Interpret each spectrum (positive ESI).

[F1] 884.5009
> 884.4998 = 999 precursor
> 882.4860 = 33
> 881.4777 = 8
> 880.4720 = 5
> 868.4984 = 7
> 867.4918 = 20
> 866.4896 = 33 C45H72NO15+
> 396.3257 = 14 C27H42NO+
> 379.3159 = 12
> 378.3156 = 60 C27H40N+
> 293.1038 = 6
> 147.0432 = 12 C9H7O2+
> 129.0552 = 7 C6H9O3+
Interpretation: C45H74NO16+; most likely C45H73NO16 as [M+H]+. No structure assigned. Confidence 0.97. Eluted at 3.7 min.

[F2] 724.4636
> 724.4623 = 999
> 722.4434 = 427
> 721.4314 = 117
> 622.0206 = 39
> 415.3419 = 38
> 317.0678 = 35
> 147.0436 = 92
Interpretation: Unknown. Eluted at 3.8 min.

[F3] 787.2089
> 334.0637 = 192
> 333.0598 = 999 C16H13O8+
> 294.1051 = 63
> 293.1021 = 343 C15H17O6+
> 215.0690 = 23 C13H11O3+
> 213.0900 = 42
> 185.0979 = 21
> 148.0475 = 70
> 147.0434 = 710 C9H7O2+
> 147.0121 = 21
> 111.0430 = 38
Interpretation: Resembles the [M]+ spectrum of Petunidin 3-(4'''-p-coumarylrutinoside) (COc1cc(-c2[o+]c3cc(O)cc(O)c3cc2OC2OC(COC3OC(C)C(OC(=O)C=Cc4ccc(O)cc4)C(O)C3O)C(O)C(O)C2O)cc(O)c1O, m/z 771.2131); the precursor differs by +O. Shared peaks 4, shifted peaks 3. Ion formula C37H39O19+. Probably an extra oxygen (hydroxylated or oxidized form); the site is not known. The link is tentative. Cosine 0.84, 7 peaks. Eluted at 3.8 min.

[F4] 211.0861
> 211.0866 = 999 precursor
> 194.0788 = 104
> 193.0758 = 873 C13H9N2+
> 192.0671 = 50
> 185.0707 = 134 C11H9N2O+
> 170.0786 = 115
> 169.0754 = 919 C11H9N2+
> 168.0678 = 59
> 167.0597 = 186 C11H7N2+
> 166.0646 = 47 C12H8N+
> 140.0512 = 39
> 115.0537 = 85
Interpretation: 1-acetyl beta carboline, C13H10N2O, [M+H]+, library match (level 2). SMILES c1ccc2[nH]c3c(C(C)=O)nccc3c2c1. Belongs to Alkaloids and derivatives > Harmala alkaloids. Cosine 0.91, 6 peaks. Eluted at 4.7 min.

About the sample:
Source: Solanum tuberosum
Instrument: maXis
Preparation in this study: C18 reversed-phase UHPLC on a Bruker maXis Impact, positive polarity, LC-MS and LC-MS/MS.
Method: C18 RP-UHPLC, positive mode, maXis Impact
Project: Food potato 2018
